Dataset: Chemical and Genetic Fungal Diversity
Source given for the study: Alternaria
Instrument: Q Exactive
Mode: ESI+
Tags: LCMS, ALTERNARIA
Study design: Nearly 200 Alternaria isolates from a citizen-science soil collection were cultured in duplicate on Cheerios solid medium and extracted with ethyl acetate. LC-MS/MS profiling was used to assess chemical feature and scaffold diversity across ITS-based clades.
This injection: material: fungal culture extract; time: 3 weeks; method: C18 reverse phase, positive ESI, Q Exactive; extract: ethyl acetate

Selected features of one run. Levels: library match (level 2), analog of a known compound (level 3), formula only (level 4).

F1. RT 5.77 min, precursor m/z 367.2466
55.0545: 14.7 C4H7+
57.0337: 9.0 C3H5O+
67.0542: 23.3 C5H7+
69.0698: 8.0 C5H9+
71.0855: 53.5 C5H11+
79.0541: 13.9 C6H7+
81.0698: 20.9 C6H9+
83.0854: 11.2 C6H11+
93.0698: 12.6 C7H9+
95.0490: 7.5 C6H7O+
95.0853: 15.1 C7H11+
97.1010: 24.2 C7H13+
99.0803: 38.2 C6H11O+
107.0853: 17.8 C8H11+
109.1010: 11.7 C8H13+
125.0959: 26.1 C8H13O+
133.1010: 8.9 C10H13+
189.1118: 15.6 C9H17O4+
275.2000: 19.7 C18H27O2+
293.2105: 100.0 C18H29O3+
294.2139: 10.8
367.2466: 34.7 C21H35O5+ precursor
ID: Ion formula C21H35O5+; adduct and structure open.

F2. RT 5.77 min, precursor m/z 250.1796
55.0544: 6.4 C4H7+
67.0542: 5.1 C5H7+
68.0495: 3.1
70.0651: 83.7 C4H8N+
79.0542: 2.2
81.0698: 4.8 C6H9+
96.0442: 100.0 C5H6NO+
97.0475: 2.0
97.1010: 16.3 C7H13+
107.0853: 5.9 C8H11+
125.0959: 27.9 C8H13O+
126.0910: 2.2
152.0702: 3.8
180.1015: 5.0 C10H14NO2+
181.1218: 3.6
232.1690: 4.5 C15H22NO+
250.1797: 69.0 C15H24NO2+ precursor
ID: Ion formula C15H24NO2+; adduct and structure open. Likely class: Organooxygen compounds.

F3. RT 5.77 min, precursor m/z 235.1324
105.0697: 5.6 C8H9+
119.0853: 6.8 C9H11+
123.0801: 4.1 C8H11O+
131.0853: 5.6 C10H11+
133.1009: 4.3 C10H13+
139.0387: 6.4 C7H7O3+
142.0775: 6.3 C11H10+•
144.0931: 5.3 C11H12+•
147.0801: 4.9 C10H11O+
147.1165: 8.2 C11H15+
157.1009: 13.3 C12H13+
159.1165: 15.8 C12H15+
161.0957: 5.4 C11H13O+
175.1113: 16.6 C12H15O+
176.1190: 6.0 C12H16O+•
185.0958: 11.5 C13H13O+
189.1270: 13.1 C13H17O+
191.1426: 6.5 C13H19O+
193.1220: 7.4 C12H17O2+
203.1062: 10.6 C13H15O2+
207.1375: 4.6 C13H19O2+
235.1323: 100.0 C14H19O3+ precursor
ID: Ion formula C14H19O3+; adduct and structure open. Likely class: Pyrans.

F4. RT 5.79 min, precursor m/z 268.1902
70.0651: 100.0 C4H8N+
71.0683: 2.3
86.0598: 9.1 C4H8NO+
88.0755: 5.6 C4H10NO+
97.1010: 3.0
114.0547: 2.8
125.0959: 6.1 C8H13O+
126.0911: 20.3 C7H12NO+
142.0860: 7.4 C7H12NO2+
181.1219: 2.1
182.1254: 2.7
250.1796: 6.7 C15H24NO2+
268.1904: 17.8 C15H26NO3+ precursor
ID: Ion formula C15H26NO3+; adduct and structure open.

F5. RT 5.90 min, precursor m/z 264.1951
55.0544: 2.4
68.0495: 3.1
69.0698: 32.9 C5H9+
70.0651: 69.5 C4H8N+
81.0697: 7.7 C6H9+
93.0697: 3.6
95.0854: 2.3
96.0442: 100.0 C5H6NO+
97.0475: 2.2
97.0646: 5.0 C6H9O+
111.1166: 12.0 C8H15+
121.1009: 9.1 C9H13+
126.0912: 3.5
139.1115: 29.3 C9H15O+
149.1322: 2.2
152.0703: 7.3 C8H10NO2+
167.1425: 2.8
194.1172: 5.2 C11H16NO2+
195.1374: 3.6
246.1847: 5.2 C16H24NO+
264.1953: 69.6 C16H26NO2+ precursor
ID: Ion formula C16H26NO2+; adduct and structure open. Likely class: Organooxygen compounds.

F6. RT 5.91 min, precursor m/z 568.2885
107.0489: 51.7 C7H7O+
119.0853: 9.2 C9H11+
121.1010: 9.2 C9H13+
123.1165: 10.4 C9H15+
126.0547: 19.1 C6H8NO2+
136.0391: 94.6 C7H6NO2+
152.1067: 17.8 C9H14NO+
154.0495: 100.0 C7H8NO3+
161.1322: 12.7 C12H17+
202.0858: 17.6 C12H12NO2+
230.0806: 10.0 C13H12NO3+
241.1582: 9.5 C17H21O+
267.1738: 25.5 C19H23O+
285.1843: 16.1 C19H25O2+
321.2202: 13.1 C23H29O+
416.2576: 10.3 C28H34NO2+
462.2630: 24.0 C29H36NO4+
490.2574: 18.5 C30H36NO5+
507.2823: 13.8
525.2916: 9.7
532.2689: 12.3 C32H38NO6+
550.2801: 11.0 C32H40NO7+
ID: Formula only (level 4): ion C32H42NO8+; adduct uncertain.

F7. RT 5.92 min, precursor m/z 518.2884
95.0853: 15.1 C7H11+
107.0489: 100.0 C7H7O+
107.0853: 13.8 C8H11+
109.1009: 14.5 C8H13+
119.0853: 18.2 C9H11+
133.1009: 15.2 C10H13+
161.1321: 26.5 C12H17+
171.1164: 21.5 C13H15+
185.1322: 17.4 C14H17+
188.0702: 14.5 C11H10NO2+
241.1945: 25.5 C18H25+
265.1942: 15.3 C20H25+
267.2101: 22.5 C20H27+
269.1894: 29.8 C19H25O+
293.1896: 14.0 C21H25O+
311.1998: 15.8 C21H27O2+
454.2729: 16.7 C31H36NO2+
482.2678: 50.9 C32H36NO3+
483.2550: 24.3
500.2783: 53.1 C32H38NO4+
501.2679: 18.0
518.2896: 90.9 C32H40NO5+ precursor
ID: Ion formula C32H40NO5+; adduct and structure open.

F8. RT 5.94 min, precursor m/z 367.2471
55.0544: 16.9 C4H7+
67.0542: 28.2 C5H7+
69.0698: 17.5 C5H9+
71.0854: 27.6 C5H11+
79.0541: 13.9 C6H7+
81.0697: 28.5 C6H9+
83.0853: 13.2 C6H11+
91.0540: 16.9 C7H7+
93.0697: 20.1 C7H9+
95.0853: 20.2 C7H11+
97.1010: 12.5 C7H13+
99.0802: 23.2 C6H11O+
105.0697: 13.3 C8H9+
107.0853: 20.5 C8H11+
109.1009: 24.4 C8H13+
121.1009: 11.4 C9H13+
125.0958: 22.6 C8H13O+
133.1009: 33.9 C10H13+
151.1114: 19.9 C10H15O+
275.1998: 28.9 C18H27O2+
293.2103: 100.0 C18H29O3+
367.2469: 52.7 C21H35O5+ precursor
ID: Ion formula C21H35O5+; adduct and structure open.

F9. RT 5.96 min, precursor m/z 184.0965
70.0650: 8.9 C4H8N+
72.0807: 3.0
81.0697: 4.3 C6H9+
83.0489: 2.7
85.0282: 3.7
93.0696: 2.6
95.0853: 2.6
96.0441: 17.6 C5H6NO+
97.0646: 3.1
115.0387: 4.3 C5H7O3+
121.0645: 2.6
123.0437: 3.1
125.0594: 15.5 C7H9O2+
138.0910: 7.1 C8H12NO+
139.0750: 20.9 C8H11O2+
142.0861: 2.5
157.0856: 3.1
165.0906: 2.5
166.0858: 100.0 C9H12NO2+
167.0697: 11.7 C9H11O3+
167.0890: 5.9
184.0961: 55.3 C9H14NO3+ precursor
ID: Ion C9H14NO3+, likely [M+H]+ of C9H13NO3; structure open.
Candidates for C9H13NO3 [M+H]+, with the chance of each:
3-Aipta, CC(=O)C1=C(O)C(C(C)C)NC1=O: 0.16
none of these: 0.84

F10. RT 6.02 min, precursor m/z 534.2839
81.0698: 14.6 C6H9+
95.0854: 18.4 C7H11+
107.0489: 100.0 C7H7O+
107.0853: 15.0 C8H11+
109.0647: 15.5 C7H9O+
109.1009: 16.7 C8H13+
119.0853: 18.7 C9H11+
121.1009: 18.4 C9H13+
123.1166: 15.5 C9H15+
133.1009: 19.2 C10H13+
138.0547: 29.7 C7H8NO2+
161.1321: 26.0 C12H17+
171.1163: 22.9 C13H15+
185.1321: 23.6 C14H17+
229.1944: 15.6 C17H25+
232.0963: 18.0 C13H14NO3+
241.1945: 31.9 C18H25+
243.1740: 16.1 C17H23O+
257.1896: 15.2 C18H25O+
285.1845: 19.4 C19H25O2+
516.2734: 37.8 C32H38NO5+
534.2828: 38.2 C32H40NO6+ precursor
ID: Ion formula C32H40NO6+; adduct and structure open.

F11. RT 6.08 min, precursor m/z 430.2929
70.0651: 20.1
97.0647: 4.8 C6H9O+
119.0854: 4.9 C9H11+
161.1321: 11.7 C12H17+
163.1477: 6.0 C12H19+
170.1172: 29.0 C9H16NO2+ (*c1c(O)c(C(C)CC)n(C)c1O)
182.1172: 25.4 C10H16NO2+
196.0962: 6.1 C10H14NO3+ (*C(=O)c1c(O)c(C(C)CC)n(C)c1O)
196.1331: 6.8 C11H18NO2+
213.1630: 5.7 C16H21+
214.1069: 100.0 C10H16NO4+
215.1103: 5.9
225.1635: 5.7 C17H21+
269.1895: 10.9
316.2264: 6.4 C20H30NO2+
340.2261: 10.6 C22H30NO2+
358.2366: 10.1 C22H32NO3+ (*C1C=CC2CC(C)CC(C)C2C1C(=O)c1c(O)c(C(C)CC)n(C)c1O)
388.2839: 4.8 C24H38NO3+
394.2731: 14.1 C26H36NO2+
412.2836: 65.8 C26H38NO3+
413.2871: 12.7
430.2965: 11.0 C26H40NO4+ precursor
ID: C26H39NO4, [M+H]+, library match (level 2). SMILES CCC(C)c1c(O)c(C(=O)C2C3C(C)CC(C)CC3C=CC2C2(C)OC2C)c(O)n1C

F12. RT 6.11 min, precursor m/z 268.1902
57.0700: 5.8 C4H9+
70.0650: 100.0 C4H8N+
71.0683: 3.0
81.0697: 3.1
84.0443: 2.8
86.0598: 8.0 C4H8NO+
88.0755: 8.3 C4H10NO+
96.0442: 23.3 C5H6NO+
97.1010: 3.1
114.0547: 3.9
125.0958: 5.8 C8H13O+
126.0910: 21.2 C7H12NO+
127.0945: 3.1
142.0860: 13.4 C7H12NO2+
152.0702: 31.1 C8H10NO2+
170.0807: 17.7 C8H12NO3+
206.1533: 2.4
249.2037: 6.7
250.1800: 7.9 C15H24NO2+
268.1905: 27.8 C15H26NO3+ precursor
ID: Ion formula C15H26NO3+; adduct and structure open.

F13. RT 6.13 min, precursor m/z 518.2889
81.0697: 13.2 C6H9+
86.0962: 20.5 C5H12N+
95.0490: 28.4 C6H7O+
95.0854: 19.4 C7H11+
104.1068: 13.0 C5H14NO+
107.0490: 100.0 C7H7O+
107.0853: 14.3 C8H11+
109.1010: 17.0 C8H13+
119.0853: 17.1 C9H11+
123.1166: 18.1 C9H15+
133.1010: 17.2 C10H13+
161.1321: 17.3 C12H17+
184.0730: 95.4 C9H12O4+•
185.0767: 22.9
243.2103: 18.7 C18H27+
269.1895: 97.7 C19H25O+
270.1931: 15.4
482.2679: 26.0 C32H36NO3+
483.2532: 17.7 C32H35O4+
500.2786: 28.5 C32H38NO4+
501.2640: 20.4 C32H37O5+
518.2889: 56.4 C32H40NO5+ precursor
ID: The ion is best explained as C32H40NO5+.

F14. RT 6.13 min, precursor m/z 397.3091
69.0698: 25.8 C5H9+
81.0697: 10.9 C6H9+
95.0489: 8.6 C6H7O+
97.0646: 6.6 C6H9O+
109.1010: 12.1 C8H13+
121.1010: 7.8 C9H13+
133.1009: 7.9 C10H13+
135.1165: 7.7 C10H15+
143.0853: 6.7 C11H11+
145.1010: 7.2 C11H13+
147.1165: 20.3 C11H15+
149.1322: 6.6 C11H17+
157.1009: 12.6 C12H13+
159.1165: 12.1 C12H15+
161.1321: 11.6 C12H17+
171.1164: 7.6 C13H15+
215.1790: 16.3 C16H23+
253.1946: 100.0 C19H25+
254.1981: 11.9
283.2411: 10.0 C21H31+
379.2987: 10.6 C27H39O+
397.3090: 36.5 C27H41O2+ precursor
ID: Ion formula C27H41O2+; adduct and structure open.

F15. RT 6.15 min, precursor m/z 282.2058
55.0544: 7.5 C4H7+
56.0497: 4.7 C3H6N+
57.0701: 6.5 C4H9+
67.0542: 9.2 C5H7+
69.0698: 11.6 C5H9+
70.0651: 71.8
81.0697: 11.7 C6H9+
83.0854: 10.8 C6H11+
84.0806: 72.1 C5H10N+
85.0646: 8.3 C5H9O+
95.0854: 9.3 C7H11+
97.1010: 16.4 C7H13+
100.0755: 6.9 C5H10NO+
102.0911: 66.9 C5H12NO+
107.0854: 5.3 C8H11+
109.1010: 6.1
125.0958: 12.1 C8H13O+
126.0911: 12.8
128.0703: 28.8 C6H10NO2+
140.1067: 9.1 C8H14NO+
264.1953: 28.6 C16H26NO2+
282.2057: 100.0 C16H28NO3+ precursor
ID: Level 3: C16H27NO3 | [M+H]+ | 1-[2-(hydroxymethyl)pyrrolidin-1-yl]-2-methyldec-8-ene-1,3-dione or isomer | CC=CCCCCC(=O)C(C)C(=O)N1CCCC1CO. Compound class: Pyrrolidines.

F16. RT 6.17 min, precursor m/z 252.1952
57.0700: 20.0 C4H9+
67.0542: 1.8
70.0650: 79.8 C4H8N+
71.0683: 2.8
96.0441: 85.1 C5H6NO+
97.0474: 3.6
109.1009: 5.7 C8H13+
126.0910: 49.1 C7H12NO+
127.1114: 30.2 C8H15O+
234.1848: 4.1 C15H24NO+
252.1951: 100.0 C15H26NO2+ precursor
ID: Ion formula C15H26NO2+; adduct and structure open.

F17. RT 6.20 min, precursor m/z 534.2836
81.0697: 30.9 C6H9+
95.0853: 34.1 C7H11+
107.0489: 100.0 C7H7O+
107.0853: 28.1 C8H11+
109.1009: 30.4 C8H13+
119.0853: 35.6 C9H11+
121.0645: 28.2 C8H9O+
121.1009: 33.7 C9H13+
123.1165: 24.6 C9H15+
133.1009: 22.4 C10H13+
135.1165: 21.6 C10H15+
159.1163: 23.7 C12H15+
161.1321: 37.7 C12H17+
171.1162: 21.6 C13H15+
173.1321: 21.4 C13H17+
202.0856: 29.0 C12H12NO2+
241.1943: 31.4 C18H25+
259.2052: 22.0 C18H27O+
262.2239: 24.1
269.1894: 75.6 C19H25O+
516.2731: 29.5 C32H38NO5+
534.2838: 72.2 C32H40NO6+ precursor
ID: Best ion formula, uncertain: C32H40NO6+.

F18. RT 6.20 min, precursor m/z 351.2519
67.0542: 18.0 C5H7+
71.0854: 45.3 C5H11+
79.0540: 17.9 C6H7+
81.0697: 26.7 C6H9+
83.0853: 8.5 C6H11+
91.0540: 12.5 C7H7+
93.0697: 32.8 C7H9+
95.0853: 22.3 C7H11+
99.0802: 38.5 C6H11O+
105.0696: 11.1 C8H9+
107.0853: 22.4 C8H11+
109.1009: 10.3 C8H13+
119.0853: 10.6 C9H11+
121.1009: 22.1 C9H13+
133.1009: 12.2 C10H13+
135.1165: 30.8 C10H15+
149.1321: 10.7 C11H17+
151.1113: 16.7 C10H15O+
161.1321: 13.4 C12H17+
179.1426: 100.0 C12H19O+
277.2154: 34.1 C18H29O2+
351.2519: 34.5 C21H35O4+ precursor
ID: Ion formula C21H35O4+; adduct and structure open.

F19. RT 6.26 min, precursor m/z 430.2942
95.0853: 11.3 C7H11+
97.0646: 22.4 C6H9O+
109.0645: 9.8
145.1007: 8.9 C11H13+
161.1320: 14.4 C12H17+
170.1170: 29.2 C9H16NO2+
173.1320: 8.7
175.1113: 9.9
182.1171: 23.8 C10H16NO2+
214.1068: 100.0 C10H16NO4+
253.1946: 11.7
269.1893: 31.1
270.1930: 9.1
271.2050: 19.3
340.2260: 10.8 C22H30NO2+
358.2366: 10.1 C22H32NO3+
394.2733: 14.8 C26H36NO2+
411.3268: 30.6
412.2825: 63.6 C26H38NO3+
412.3291: 10.2
413.2877: 12.2
430.2969: 15.3 C26H40NO4+ precursor
ID: Level 3: C26H39NO4 | [M+H]+ | CCC(C)c1c(O)c(C(=O)C2C3C(C)CC(C)CC3C=CC2C2(C)OC2C)c(O)n1C or isomer

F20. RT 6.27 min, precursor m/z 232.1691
67.0542: 8.9 C5H7+
68.0494: 53.0 C4H6N+
80.0493: 3.2 C5H6N+
81.0697: 13.1 C6H9+
93.0697: 2.4 C7H9+
94.0285: 11.2 C5H4NO+
94.0649: 2.6 C6H8N+
95.0853: 11.4 C7H11+
105.0696: 5.0 C8H9+
107.0853: 7.6 C8H11+
109.1009: 30.2 C8H13+
120.0805: 4.4 C8H10N+
134.0597: 5.2 C8H8NO+
134.0960: 5.2 C9H12N+
137.1322: 9.5 C10H17+
147.1164: 12.9 C11H15+
148.0753: 3.6 C9H10NO+
165.1270: 9.2 C11H17O+
176.1429: 3.4 C12H18N+
204.1743: 2.3 C14H22N+
214.1585: 2.9 C15H20N+
232.1690: 100.0 C15H22NO+ precursor
ID: Ion formula C15H22NO+; adduct and structure open.

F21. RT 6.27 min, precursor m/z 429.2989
70.0650: 6.1
85.0646: 9.6 C5H9O+
95.0853: 8.3 C7H11+
97.0646: 73.7 C6H9O+
109.0645: 30.2 C7H9O+
113.0594: 8.3 C6H9O2+
147.1164: 6.1 C11H15+
161.1320: 9.3 C12H17+
173.1320: 25.6 C13H17+
175.1114: 9.2 C12H15O+
214.1068: 14.4
251.1788: 9.7 C19H23+
269.1893: 67.8 C19H25O+
270.1928: 8.9
353.2464: 25.4 C24H33O2+
381.2775: 7.5 C26H37O2+
393.2751: 10.7
411.2877: 8.1 C27H39O3+
411.3248: 38.4
412.2842: 13.0
412.3298: 6.2
429.2978: 100.0 C27H41O4+ precursor
ID: Ion C27H41O4+, likely [M+H]+ of C27H40O4; structure open. Likely class: Steroids and steroid derivatives.
Candidates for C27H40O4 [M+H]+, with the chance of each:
CC1C2C(CC3C4CCC5=CC(=O)CCC5(C)C4CCC32C)OC12CCC(C)(CO)O2 (in silico): 0.06
CC1C2C(CC3C4CC=C5CC(=O)CCC5(C)C4CCC32C)OC12CCC(C)(O)CO2: 0.04
CC(CCC1OC2CC3C4CCC5=CC(=O)CCC5(C)C4CCC3(C)C2C1C)C(=O)O: 0.04
none of these: 0.86

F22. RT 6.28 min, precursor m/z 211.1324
55.0544: 13.0 C4H7+
57.0700: 12.9 C4H9+
67.0542: 16.4 C5H7+
79.0541: 15.7 C6H7+
81.0333: 100.0 C5H5O+
81.0697: 23.2 C6H9+
83.0489: 31.1 C5H7O+
83.0853: 41.9 C6H11+
91.0540: 20.3 C7H7+
93.0697: 13.4 C7H9+
95.0489: 35.7 C6H7O+
105.0697: 16.5 C8H9+
111.0802: 17.4 C7H11O+
119.0853: 19.8 C9H11+
129.0696: 11.0 C10H9+
131.0853: 13.3 C10H11+
133.1009: 17.2 C10H13+
147.1164: 19.9 C11H15+
157.1008: 22.2 C12H13+
175.1114: 26.9 C12H15O+
193.1219: 63.8 C12H17O2+
211.1318: 32.1 C12H19O3+ precursor
ID: Ion formula C12H19O3+; adduct and structure open.

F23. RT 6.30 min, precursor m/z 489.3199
55.0181: 12.4 C3H3O+
67.0542: 24.6 C5H7+
85.0646: 84.0 C5H9O+
95.0489: 29.6 C6H7O+
105.0697: 18.3 C8H9+
113.0594: 100.0 C6H9O2+
121.0645: 20.8 C8H9O+
125.0959: 8.6 C8H13O+
159.1165: 13.3 C12H15+
189.1633: 13.7 C14H21+
269.1894: 55.5 C19H25O+
287.1998: 45.9 C19H27O2+
299.2361: 28.5 C21H31O+
353.2464: 22.0 C24H33O2+
393.2774: 14.2 C27H37O2+
411.2881: 60.5 C27H39O3+
412.2916: 9.5
413.2674: 41.5 C26H37O4+
429.2986: 10.5 C27H41O4+
471.3093: 93.7 C29H43O5+
472.3136: 16.3
489.3218: 21.3 C29H45O6+ precursor
ID: Ion formula C29H45O6+; adduct and structure open. Likely class: Steroids and steroid derivatives.

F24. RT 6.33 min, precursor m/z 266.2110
57.0701: 22.9 C4H9+
68.0495: 1.6
70.0651: 64.3 C4H8N+
71.0854: 39.8 C5H11+
86.0599: 3.0
95.0854: 1.6
96.0442: 77.6 C5H6NO+
97.0475: 2.1
113.1322: 5.3 C8H17+
123.1164: 2.0
126.0911: 8.2 C7H12NO+
141.1270: 3.3 C9H17O+
180.1379: 1.8
248.2004: 8.5 C16H26NO+
266.2108: 100.0 C16H28NO2+ precursor
ID: Ion formula C16H28NO2+; adduct and structure open. Likely class: Organooxygen compounds.

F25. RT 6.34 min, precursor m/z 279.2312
67.0542: 68.8 C5H7+
69.0698: 8.0 C5H9+
81.0697: 100.0 C6H9+
83.0853: 7.2 C6H11+
93.0697: 5.9 C7H9+
95.0853: 87.6 C7H11+
97.1010: 4.7 C7H13+
107.0853: 5.9 C8H11+
109.1009: 65.0 C8H13+
121.1009: 8.0 C9H13+
123.1165: 46.9 C9H15+
133.1009: 4.5 C10H13+
135.1165: 6.8 C10H15+
137.1322: 18.4 C10H17+
149.1321: 5.0 C11H17+
151.1477: 4.4 C11H19+
173.1321: 6.2
187.1478: 4.4
209.1532: 4.3 C13H21O2+
223.1686: 4.4 C14H23O2+
261.2209: 5.6 C18H29O+
279.2311: 48.2 C18H31O2+ precursor
ID: Ion formula C18H31O2+; adduct and structure open. Likely class: Fatty Acyls.
